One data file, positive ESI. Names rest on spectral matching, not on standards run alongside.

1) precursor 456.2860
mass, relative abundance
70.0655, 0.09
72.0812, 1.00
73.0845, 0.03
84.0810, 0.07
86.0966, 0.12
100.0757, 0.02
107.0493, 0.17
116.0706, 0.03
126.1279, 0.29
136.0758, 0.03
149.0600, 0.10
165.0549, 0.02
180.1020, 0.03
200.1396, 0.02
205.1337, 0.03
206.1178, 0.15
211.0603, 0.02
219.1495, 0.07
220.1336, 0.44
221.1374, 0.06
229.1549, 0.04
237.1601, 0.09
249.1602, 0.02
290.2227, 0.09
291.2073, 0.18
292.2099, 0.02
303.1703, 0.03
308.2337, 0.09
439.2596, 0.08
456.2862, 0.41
Ion formula C26H38N3O4+; adduct and structure open. RT 2.6 min.
Fragment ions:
m/z 70.0655 C4H8N+
m/z 72.0812 C4H10N+
m/z 84.0810 C5H10N+
m/z 86.0966 C5H12N+
m/z 107.0493 C7H7O+
m/z 126.1279 C8H16N+
m/z 149.0600 C9H9O2+
m/z 206.1178 C12H16NO2+
m/z 219.1495 C13H19N2O+
m/z 220.1336 C13H18NO2+
m/z 237.1601 C13H21N2O2+
m/z 290.2227 C17H28N3O+
m/z 291.2073 C17H27N2O2+
m/z 308.2337 C17H30N3O2+
m/z 439.2596 C26H35N2O4+ loss of NH3
m/z 456.2862 C26H38N3O4+ precursor

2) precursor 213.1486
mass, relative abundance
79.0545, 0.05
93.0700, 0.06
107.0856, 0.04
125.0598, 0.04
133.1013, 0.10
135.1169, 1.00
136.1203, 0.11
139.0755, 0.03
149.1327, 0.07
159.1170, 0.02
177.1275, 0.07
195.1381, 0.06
Ion formula C12H21O3+; adduct and structure open. RT 2.5 min.
Fragment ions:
m/z 79.0545 C6H7+
m/z 93.0700 C7H9+
m/z 133.1013 C10H13+ loss of C2H8O3
m/z 135.1169 C10H15+ loss of C2H6O3
m/z 149.1327 C11H17+ loss of CH2O2 + H2O
m/z 177.1275 C12H17O+ loss of 2 H2O
m/z 195.1381 C12H19O2+ loss of H2O

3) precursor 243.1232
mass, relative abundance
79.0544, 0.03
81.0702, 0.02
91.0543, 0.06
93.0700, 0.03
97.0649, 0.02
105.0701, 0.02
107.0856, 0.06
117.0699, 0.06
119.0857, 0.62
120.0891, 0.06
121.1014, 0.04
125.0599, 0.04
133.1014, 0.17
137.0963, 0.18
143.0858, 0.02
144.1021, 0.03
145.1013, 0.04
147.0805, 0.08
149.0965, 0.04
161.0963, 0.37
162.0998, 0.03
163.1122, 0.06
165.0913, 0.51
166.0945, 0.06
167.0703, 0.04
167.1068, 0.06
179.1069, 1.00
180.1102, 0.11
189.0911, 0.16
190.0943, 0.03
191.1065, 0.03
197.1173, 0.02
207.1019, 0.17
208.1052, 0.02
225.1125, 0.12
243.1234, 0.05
Ion formula C12H19O5+; adduct and structure open. RT 2.6 min.
Fragment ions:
m/z 91.0543 C7H7+
m/z 107.0856 C8H11+
m/z 117.0699 C9H9+
m/z 119.0857 C9H11+
m/z 121.1014 C9H13+
m/z 125.0599 C7H9O2+
m/z 133.1014 C10H13+
m/z 137.0963 C9H13O+
m/z 145.1013 C11H13+ loss of CH6O5
m/z 147.0805 C10H11O+ loss of C2H8O4
m/z 161.0963 C11H13O+ loss of CH6O4
m/z 163.1122 C11H15O+ loss of CH4O4
m/z 165.0913 C10H13O2+ loss of C2H6O3
m/z 167.1068 C10H15O2+ loss of C2H4O3
m/z 179.1069 C11H15O2+ loss of CH2O2 + H2O
m/z 189.0911 C12H13O2+ loss of 3 H2O
m/z 207.1019 C12H15O3+ loss of 2 H2O
m/z 225.1125 C12H17O4+ loss of H2O
m/z 243.1234 C12H19O5+ precursor

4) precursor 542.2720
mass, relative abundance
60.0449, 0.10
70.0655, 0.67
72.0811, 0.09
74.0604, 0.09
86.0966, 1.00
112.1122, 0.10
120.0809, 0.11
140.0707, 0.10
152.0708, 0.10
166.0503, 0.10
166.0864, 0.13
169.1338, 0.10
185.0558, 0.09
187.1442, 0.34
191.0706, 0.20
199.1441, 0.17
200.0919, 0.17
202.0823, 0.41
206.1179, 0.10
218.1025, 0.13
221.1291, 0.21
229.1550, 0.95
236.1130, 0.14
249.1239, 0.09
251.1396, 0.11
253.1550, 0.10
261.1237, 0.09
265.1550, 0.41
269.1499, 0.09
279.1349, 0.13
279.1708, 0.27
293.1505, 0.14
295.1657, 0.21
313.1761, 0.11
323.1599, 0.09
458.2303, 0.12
Likely formula C25H39N3O10 ([M+H]+, ion C25H40N3O10+). Likely class: Carboxylic acids and derivatives. RT 2.5 min.
Possible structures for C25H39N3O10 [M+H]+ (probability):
0.12 CC(C)CC(NC(=O)C(NCC(=O)C(O)C(O)C(O)CO)C(C)O)C(=O)NC(Cc1ccccc1)C(=O)O (in silico)
0.04 CCC(C)C(NC(=O)C(NCC(=O)C(O)C(O)C(O)CO)C(C)O)C(=O)NC(Cc1ccccc1)C(=O)O (in silico)
0.84 none of these
Fragment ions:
m/z 60.0449 C2H6NO+
m/z 70.0655 C4H8N+
m/z 72.0811 C4H10N+
m/z 74.0604 C3H8NO+
m/z 86.0966 C5H12N+
m/z 112.1122 C7H14N+
m/z 120.0809 C8H10N+
m/z 140.0707 C7H10NO2+
m/z 152.0708 C8H10NO2+
m/z 166.0503 C8H8NO3+
m/z 166.0864 C9H12NO2+
m/z 169.1338 C9H17N2O+
m/z 185.0558 C7H9N2O4+
m/z 187.1442 C9H19N2O2+
m/z 191.0706 C11H11O3+
m/z 199.1441 C10H19N2O2+
m/z 200.0919 C9H14NO4+
m/z 202.0823 C7H12N3O4+
m/z 206.1179 C12H16NO2+
m/z 218.1025 C9H16NO5+
m/z 221.1291 C12H17N2O2+
m/z 229.1550 C11H21N2O3+
m/z 236.1130 C9H18NO6+
m/z 249.1239 C13H17N2O3+
m/z 251.1396 C13H19N2O3+
m/z 253.1550 C13H21N2O3+
m/z 261.1237 C14H17N2O3+
m/z 265.1550 C14H21N2O3+
m/z 269.1499 C13H21N2O4+
m/z 279.1349 C14H19N2O4+
m/z 279.1708 C15H23N2O3+
m/z 293.1505 C15H21N2O4+
m/z 295.1657 C15H23N2O4+
m/z 313.1761 C15H25N2O5+
m/z 323.1599 C16H23N2O5+
m/z 458.2303 C24H32N3O6+ loss of CH8O4

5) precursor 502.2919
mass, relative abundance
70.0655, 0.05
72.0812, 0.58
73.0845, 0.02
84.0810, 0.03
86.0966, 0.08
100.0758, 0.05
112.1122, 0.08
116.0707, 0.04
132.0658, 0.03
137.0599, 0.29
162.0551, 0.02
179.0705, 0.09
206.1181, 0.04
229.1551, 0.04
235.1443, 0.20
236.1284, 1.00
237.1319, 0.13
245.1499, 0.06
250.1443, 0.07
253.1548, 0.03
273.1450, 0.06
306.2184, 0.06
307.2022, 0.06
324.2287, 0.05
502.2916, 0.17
Likely formula C27H39N3O6 ([M+H]+, ion C27H40N3O6+). RT 2.6 min.
Possible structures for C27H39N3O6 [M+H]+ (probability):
0.16 COc1cc(CCC(=O)NCCCCNCCCNC(=O)CCc2ccc(O)c(OC)c2)ccc1O (in silico)
0.03 COc1ccc(CCC(=O)NCCCCNCCCNC(=O)CCc2ccc(OC)c(O)c2)cc1O (in silico)
0.81 none of these
Fragment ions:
m/z 70.0655 C4H8N+
m/z 72.0812 C4H10N+
m/z 86.0966 C5H12N+
m/z 100.0758 C5H10NO+
m/z 112.1122 C7H14N+
m/z 137.0599 C8H9O2+
m/z 179.0705 C10H11O3+
m/z 206.1181 C12H16NO2+
m/z 235.1443 C13H19N2O2+
m/z 236.1284 C13H18NO3+
m/z 245.1499 C11H21N2O4+
m/z 250.1443 C14H20NO3+
m/z 273.1450 C12H21N2O5+
m/z 306.2184 C17H28N3O2+
m/z 307.2022 C17H27N2O3+
m/z 324.2287 C17H30N3O3+
m/z 502.2916 C27H40N3O6+ precursor

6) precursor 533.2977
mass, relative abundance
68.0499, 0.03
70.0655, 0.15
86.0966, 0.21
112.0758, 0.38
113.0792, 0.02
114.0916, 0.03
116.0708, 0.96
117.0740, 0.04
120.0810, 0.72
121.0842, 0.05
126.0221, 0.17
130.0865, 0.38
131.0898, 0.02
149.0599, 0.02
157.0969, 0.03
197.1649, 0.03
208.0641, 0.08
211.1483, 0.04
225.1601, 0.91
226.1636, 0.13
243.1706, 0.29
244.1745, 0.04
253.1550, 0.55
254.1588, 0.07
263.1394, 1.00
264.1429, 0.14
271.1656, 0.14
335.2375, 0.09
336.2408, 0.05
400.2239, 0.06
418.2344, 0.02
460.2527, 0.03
Likely formula C27H40N4O7 ([M+H]+, ion C27H41N4O7+). RT 2.7 min.
Fragment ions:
m/z 70.0655 C4H8N+
m/z 86.0966 C5H12N+
m/z 112.0758 C6H10NO+
m/z 116.0708 C5H10NO2+
m/z 120.0810 C8H10N+
m/z 130.0865 C6H12NO2+
m/z 225.1601 C12H21N2O2+
m/z 243.1706 C12H23N2O3+
m/z 253.1550 C13H21N2O3+
m/z 263.1394 C14H19N2O3+
m/z 271.1656 C13H23N2O4+
m/z 335.2375 C24H31O+
m/z 400.2239 C22H30N3O4+

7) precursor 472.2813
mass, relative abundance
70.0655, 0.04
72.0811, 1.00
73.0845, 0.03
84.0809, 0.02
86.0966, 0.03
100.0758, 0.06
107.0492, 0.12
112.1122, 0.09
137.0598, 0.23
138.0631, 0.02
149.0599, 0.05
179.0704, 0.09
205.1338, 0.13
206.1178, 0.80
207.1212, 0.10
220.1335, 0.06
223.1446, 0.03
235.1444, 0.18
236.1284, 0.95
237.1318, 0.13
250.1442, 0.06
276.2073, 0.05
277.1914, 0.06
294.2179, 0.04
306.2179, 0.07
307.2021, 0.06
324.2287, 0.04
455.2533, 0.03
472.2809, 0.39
Likely formula C26H37N3O5 ([M+H]+, ion C26H38N3O5+). RT 2.6 min.
Possible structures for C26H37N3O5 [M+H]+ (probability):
0.12 COc1cc(CCC(=O)NCCCN(CCCCN)C(=O)CCc2ccc(O)cc2)ccc1O (in silico)
0.05 COc1cc(CCC(=O)N(CCCCN)CCCNC(=O)CCc2ccc(O)cc2)ccc1O (in silico)
0.83 none of these
Fragment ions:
m/z 72.0811 C4H10N+
m/z 100.0758 C5H10NO+
m/z 107.0492 C7H7O+
m/z 112.1122 C7H14N+
m/z 137.0598 C8H9O2+
m/z 149.0599 C9H9O2+
m/z 179.0704 C10H11O3+
m/z 205.1338 C12H17N2O+
m/z 206.1178 C12H16NO2+
m/z 220.1335 C13H18NO2+
m/z 235.1444 C13H19N2O2+
m/z 236.1284 C13H18NO3+
m/z 250.1442 C14H20NO3+
m/z 276.2073 C16H26N3O+
m/z 277.1914 C16H25N2O2+
m/z 306.2179 C17H28N3O2+
m/z 307.2021 C17H27N2O3+
m/z 324.2287 C17H30N3O3+
m/z 472.2809 C26H38N3O5+ precursor

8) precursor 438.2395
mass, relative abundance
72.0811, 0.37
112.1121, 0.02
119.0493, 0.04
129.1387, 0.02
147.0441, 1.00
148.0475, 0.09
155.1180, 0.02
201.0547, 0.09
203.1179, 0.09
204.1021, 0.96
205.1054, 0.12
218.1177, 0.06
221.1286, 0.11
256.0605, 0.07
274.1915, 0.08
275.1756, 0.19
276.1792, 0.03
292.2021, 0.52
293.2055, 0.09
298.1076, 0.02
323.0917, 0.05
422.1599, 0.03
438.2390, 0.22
Level 3: C25H31N3O4 | [M+H]+ | Dicoumaroyl Spermidine or isomer | O=C(C=Cc1ccc(O)cc1)NCCCCNCCCNC(=O)C=Cc1ccc(O)cc1. RT 2.6 min.
Fragment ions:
m/z 72.0811 C4H10N+
m/z 119.0493 C8H7O+
m/z 129.1387 C7H17N2+
m/z 147.0441 C9H7O2+
m/z 203.1179 C12H15N2O+
m/z 204.1021 C12H14NO2+
m/z 221.1286 C12H17N2O2+
m/z 274.1915 C16H24N3O+
m/z 275.1756 C16H23N2O2+
m/z 292.2021 C16H26N3O2+
m/z 438.2390 C25H32N3O4+ precursor

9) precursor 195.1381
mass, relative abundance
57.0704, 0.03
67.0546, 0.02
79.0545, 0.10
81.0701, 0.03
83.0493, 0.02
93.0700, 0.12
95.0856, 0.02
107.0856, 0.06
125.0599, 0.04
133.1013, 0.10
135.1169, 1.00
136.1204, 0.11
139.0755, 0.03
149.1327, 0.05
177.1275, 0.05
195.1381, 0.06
Ion formula C12H19O2+; adduct and structure open. RT 2.5 min.
Fragment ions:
m/z 79.0545 C6H7+
m/z 93.0700 C7H9+
m/z 107.0856 C8H11+ loss of C4H8O2
m/z 125.0599 C7H9O2+ loss of C5H10
m/z 133.1013 C10H13+ loss of C2H6O2
m/z 135.1169 C10H15+ loss of C2H4O2
m/z 149.1327 C11H17+ loss of CH2O2
m/z 177.1275 C12H17O+ loss of H2O
m/z 195.1381 C12H19O2+ precursor

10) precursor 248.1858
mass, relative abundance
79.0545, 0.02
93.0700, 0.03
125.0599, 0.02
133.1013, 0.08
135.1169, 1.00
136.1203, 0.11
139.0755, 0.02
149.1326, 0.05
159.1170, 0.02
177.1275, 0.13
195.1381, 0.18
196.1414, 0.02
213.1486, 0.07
Ion formula C12H26NO4+; adduct and structure open. RT 2.5 min.
Fragment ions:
m/z 133.1013 C10H13+
m/z 135.1169 C10H15+
m/z 149.1326 C11H17+ loss of CH9NO4
m/z 177.1275 C12H17O+ loss of H9NO3
m/z 195.1381 C12H19O2+ loss of 2 H2O + NH3
m/z 213.1486 C12H21O3+ loss of H2O + NH3

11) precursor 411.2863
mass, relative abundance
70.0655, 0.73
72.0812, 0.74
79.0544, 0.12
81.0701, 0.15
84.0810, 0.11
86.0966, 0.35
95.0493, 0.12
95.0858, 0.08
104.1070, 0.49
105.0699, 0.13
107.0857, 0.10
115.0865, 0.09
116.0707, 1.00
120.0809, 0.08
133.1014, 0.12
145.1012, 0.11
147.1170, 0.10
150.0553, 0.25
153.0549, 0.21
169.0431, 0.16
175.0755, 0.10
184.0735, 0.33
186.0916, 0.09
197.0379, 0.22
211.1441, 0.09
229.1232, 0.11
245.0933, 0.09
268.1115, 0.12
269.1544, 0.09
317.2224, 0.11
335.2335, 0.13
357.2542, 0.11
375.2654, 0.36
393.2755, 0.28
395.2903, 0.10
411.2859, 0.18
Level 4: C22H38N2O5 | [M+H]+. RT 2.5 min.
Fragment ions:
m/z 70.0655 C4H8N+
m/z 72.0812 C4H10N+
m/z 79.0544 C6H7+
m/z 81.0701 C6H9+
m/z 84.0810 C5H10N+
m/z 86.0966 C5H12N+
m/z 95.0493 C6H7O+
m/z 95.0858 C7H11+
m/z 104.1070 C5H14NO+
m/z 105.0699 C8H9+
m/z 107.0857 C8H11+
m/z 115.0865 C5H11N2O+
m/z 116.0707 C5H10NO2+
m/z 120.0809 C8H10N+
m/z 133.1014 C10H13+
m/z 145.1012 C11H13+
m/z 147.1170 C11H15+
m/z 150.0553 C8H8NO2+
m/z 153.0549 C8H9O3+
m/z 175.0755 C11H11O2+
m/z 184.0735 C9H12O4+•
m/z 186.0916 C12H12NO+
m/z 211.1441 C11H19N2O2+
m/z 317.2224 C19H29N2O2+ loss of C3H10O3
m/z 335.2335 C19H31N2O3+ loss of C3H8O2
m/z 357.2542 C22H33N2O2+ loss of 3 H2O
m/z 375.2654 C22H35N2O3+ loss of 2 H2O
m/z 393.2755 C22H37N2O4+ loss of H2O
m/z 411.2859 C22H39N2O5+ precursor

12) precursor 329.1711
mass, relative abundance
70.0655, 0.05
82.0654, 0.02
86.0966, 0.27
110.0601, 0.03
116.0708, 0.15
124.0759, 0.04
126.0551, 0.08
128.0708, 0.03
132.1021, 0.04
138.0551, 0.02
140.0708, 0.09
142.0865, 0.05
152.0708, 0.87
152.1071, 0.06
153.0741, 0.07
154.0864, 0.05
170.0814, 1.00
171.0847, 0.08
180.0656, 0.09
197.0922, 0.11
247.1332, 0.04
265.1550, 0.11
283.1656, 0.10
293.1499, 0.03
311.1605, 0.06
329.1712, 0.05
Ion formula C15H25N2O6+; adduct and structure open. Likely class: Carboxylic acids and derivatives. RT 2.6 min.
Fragment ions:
m/z 70.0655 C4H8N+
m/z 86.0966 C5H12N+
m/z 116.0708 C5H10NO2+
m/z 126.0551 C6H8NO2+
m/z 132.1021 C6H14NO2+
m/z 140.0708 C7H10NO2+
m/z 142.0865 C7H12NO2+
m/z 152.0708 C8H10NO2+
m/z 152.1071 C9H14NO+
m/z 154.0864 C8H12NO2+
m/z 170.0814 C8H12NO3+
m/z 180.0656 C9H10NO3+
m/z 197.0922 C9H13N2O3+
m/z 265.1550 C14H21N2O3+ loss of CH2O2 + H2O
m/z 283.1656 C14H23N2O4+ loss of CH2O2
m/z 311.1605 C15H23N2O5+ loss of H2O
m/z 329.1712 C15H25N2O6+ precursor

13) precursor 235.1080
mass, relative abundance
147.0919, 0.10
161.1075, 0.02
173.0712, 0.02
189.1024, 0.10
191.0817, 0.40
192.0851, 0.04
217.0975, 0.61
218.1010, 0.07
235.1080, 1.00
Ion formula C12H15N2O3+; adduct and structure open. RT 2.6 min.
Fragment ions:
m/z 147.0919 C9H11N2+ loss of C3H4O3
m/z 189.1024 C11H13N2O+ loss of CH2O2
m/z 191.0817 C10H11N2O2+ loss of C2H4O
m/z 217.0975 C12H13N2O2+ loss of H2O
m/z 235.1080 C12H15N2O3+ precursor

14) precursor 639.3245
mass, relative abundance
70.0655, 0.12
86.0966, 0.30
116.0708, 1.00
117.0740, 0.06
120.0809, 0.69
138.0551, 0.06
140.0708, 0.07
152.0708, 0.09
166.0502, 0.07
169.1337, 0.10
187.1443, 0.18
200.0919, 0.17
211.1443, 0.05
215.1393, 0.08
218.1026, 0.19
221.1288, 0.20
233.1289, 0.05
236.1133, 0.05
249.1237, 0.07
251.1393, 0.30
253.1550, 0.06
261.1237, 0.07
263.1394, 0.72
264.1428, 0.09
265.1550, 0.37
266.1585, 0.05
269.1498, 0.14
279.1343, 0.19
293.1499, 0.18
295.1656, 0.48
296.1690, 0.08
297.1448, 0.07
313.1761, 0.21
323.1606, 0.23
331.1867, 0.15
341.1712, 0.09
Likely formula C30H46N4O11 ([M+H]+, ion C30H47N4O11+). Likely class: Carboxylic acids and derivatives. RT 2.6 min.
Possible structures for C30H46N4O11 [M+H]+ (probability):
0.18 CC(C)CC(NC(=O)C(NCC(=O)C(O)C(O)C(O)CO)C(C)O)C(=O)NC(Cc1ccccc1)C(=O)N1CCCC1C(=O)O (in silico)
0.82 none of these
Fragment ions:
m/z 70.0655 C4H8N+
m/z 86.0966 C5H12N+
m/z 116.0708 C5H10NO2+
m/z 120.0809 C8H10N+
m/z 138.0551 C7H8NO2+
m/z 140.0708 C7H10NO2+
m/z 152.0708 C8H10NO2+
m/z 166.0502 C8H8NO3+
m/z 169.1337 C9H17N2O+
m/z 187.1443 C9H19N2O2+
m/z 200.0919 C9H14NO4+
m/z 211.1443 C11H19N2O2+
m/z 215.1393 C10H19N2O3+
m/z 218.1026 C9H16NO5+
m/z 221.1288 C12H17N2O2+
m/z 233.1289 C13H17N2O2+
m/z 236.1133 C9H18NO6+
m/z 249.1237 C13H17N2O3+
m/z 251.1393 C13H19N2O3+
m/z 253.1550 C13H21N2O3+
m/z 261.1237 C14H17N2O3+
m/z 263.1394 C14H19N2O3+
m/z 265.1550 C14H21N2O3+
m/z 269.1498 C13H21N2O4+
m/z 279.1343 C14H19N2O4+
m/z 293.1499 C15H21N2O4+
m/z 295.1656 C15H23N2O4+
m/z 297.1448 C14H21N2O5+
m/z 313.1761 C15H25N2O5+
m/z 323.1606 C16H23N2O5+
m/z 331.1867 C15H27N2O6+
m/z 341.1712 C16H25N2O6+

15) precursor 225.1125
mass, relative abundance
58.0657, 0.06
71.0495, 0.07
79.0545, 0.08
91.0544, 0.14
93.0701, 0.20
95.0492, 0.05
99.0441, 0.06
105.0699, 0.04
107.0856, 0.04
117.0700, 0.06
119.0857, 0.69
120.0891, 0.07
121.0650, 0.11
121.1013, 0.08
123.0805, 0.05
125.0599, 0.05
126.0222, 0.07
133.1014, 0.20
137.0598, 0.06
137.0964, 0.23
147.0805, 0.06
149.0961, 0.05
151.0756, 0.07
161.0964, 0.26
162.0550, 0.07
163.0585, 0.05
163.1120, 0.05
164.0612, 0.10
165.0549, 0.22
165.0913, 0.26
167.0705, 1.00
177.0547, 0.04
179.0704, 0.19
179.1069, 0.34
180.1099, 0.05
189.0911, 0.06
Ion formula C12H17O4+; adduct and structure open. RT 2.6 min.
Fragment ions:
m/z 71.0495 C4H7O+
m/z 79.0545 C6H7+
m/z 91.0544 C7H7+
m/z 93.0701 C7H9+
m/z 95.0492 C6H7O+
m/z 99.0441 C5H7O2+
m/z 105.0699 C8H9+
m/z 117.0700 C9H9+
m/z 119.0857 C9H11+
m/z 121.0650 C8H9O+
m/z 121.1013 C9H13+
m/z 123.0805 C8H11O+
m/z 125.0599 C7H9O2+
m/z 133.1014 C10H13+ loss of C2H4O4
m/z 137.0598 C8H9O2+ loss of C4H8O2
m/z 137.0964 C9H13O+ loss of C3H4O3
m/z 147.0805 C10H11O+ loss of C2H6O3
m/z 149.0961 C10H13O+ loss of C2H4O3
m/z 151.0756 C9H11O2+ loss of C3H6O2
m/z 161.0964 C11H13O+ loss of CH2O2 + H2O
m/z 163.1120 C11H15O+ loss of CH2O3
m/z 165.0549 C9H9O3+ loss of C3H8O
m/z 165.0913 C10H13O2+ loss of C2H4O2
m/z 167.0705 C9H11O3+ loss of C3H6O
m/z 177.0547 C10H9O3+ loss of C2H8O
m/z 179.0704 C10H11O3+ loss of C2H6O
m/z 179.1069 C11H15O2+ loss of CH2O2
m/z 189.0911 C12H13O2+ loss of 2 H2O

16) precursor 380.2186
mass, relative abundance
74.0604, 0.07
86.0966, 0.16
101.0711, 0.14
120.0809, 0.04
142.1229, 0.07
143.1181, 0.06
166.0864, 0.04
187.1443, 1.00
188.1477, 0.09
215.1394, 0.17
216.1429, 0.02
Likely formula C19H29N3O5 ([M+H]+, ion C19H30N3O5+). RT 2.6 min.
Possible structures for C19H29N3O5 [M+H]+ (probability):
0.44 Thr-Ile-Phe, CCC(C)C(NC(=O)C(N)C(C)O)C(=O)NC(Cc1ccccc1)C(=O)O
0.07 Thr-Leu-Phe, CC(C)CC(NC(=O)C(N)C(C)O)C(=O)NC(Cc1ccccc1)C(=O)O
0.49 none of these
Fragment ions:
m/z 74.0604 C3H8NO+
m/z 86.0966 C5H12N+
m/z 101.0711 C4H9N2O+
m/z 142.1229 C8H16NO+
m/z 143.1181 C7H15N2O+
m/z 166.0864 C9H12NO2+
m/z 187.1443 C9H19N2O2+
m/z 215.1394 C10H19N2O3+

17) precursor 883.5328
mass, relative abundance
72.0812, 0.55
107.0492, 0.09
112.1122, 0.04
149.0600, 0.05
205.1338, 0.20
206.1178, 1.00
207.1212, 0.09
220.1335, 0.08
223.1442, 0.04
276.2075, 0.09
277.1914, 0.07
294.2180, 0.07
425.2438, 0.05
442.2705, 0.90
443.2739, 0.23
Ion formula C50H71N6O8+; adduct and structure open. RT 2.5 min.
Fragment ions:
m/z 72.0812 C4H10N+
m/z 107.0492 C7H7O+
m/z 112.1122 C7H14N+
m/z 149.0600 C9H9O2+
m/z 205.1338 C12H17N2O+
m/z 206.1178 C12H16NO2+
m/z 220.1335 C13H18NO2+
m/z 223.1442 C12H19N2O2+
m/z 276.2075 C16H26N3O+
m/z 277.1914 C16H25N2O2+
m/z 294.2180 C16H28N3O2+
m/z 425.2438 C25H33N2O4+
m/z 442.2705 C25H36N3O4+

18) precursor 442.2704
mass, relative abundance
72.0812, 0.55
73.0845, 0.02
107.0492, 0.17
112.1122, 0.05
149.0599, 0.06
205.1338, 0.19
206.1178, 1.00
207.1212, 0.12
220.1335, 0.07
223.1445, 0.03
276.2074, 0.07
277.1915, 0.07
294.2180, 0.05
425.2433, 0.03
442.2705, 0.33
Ion formula C25H36N3O4+; adduct and structure open. RT 2.5 min.
Fragment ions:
m/z 72.0812 C4H10N+
m/z 107.0492 C7H7O+
m/z 112.1122 C7H14N+
m/z 149.0599 C9H9O2+
m/z 205.1338 C12H17N2O+
m/z 206.1178 C12H16NO2+
m/z 220.1335 C13H18NO2+
m/z 276.2074 C16H26N3O+
m/z 277.1915 C16H25N2O2+
m/z 294.2180 C16H28N3O2+
m/z 442.2705 C25H36N3O4+ precursor

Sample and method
Species: Mus musculus
MS platform: Q Exactive
Study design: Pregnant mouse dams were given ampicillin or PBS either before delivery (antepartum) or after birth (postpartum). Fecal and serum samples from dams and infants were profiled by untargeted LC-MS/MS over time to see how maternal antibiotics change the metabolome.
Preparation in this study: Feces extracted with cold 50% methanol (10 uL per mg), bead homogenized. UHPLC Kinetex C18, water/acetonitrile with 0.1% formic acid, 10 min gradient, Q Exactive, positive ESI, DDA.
Material: feces
Method: C18 positive mode DDA Q Exactive
Title: Maternal Infant Mouse Antibiotics
Repository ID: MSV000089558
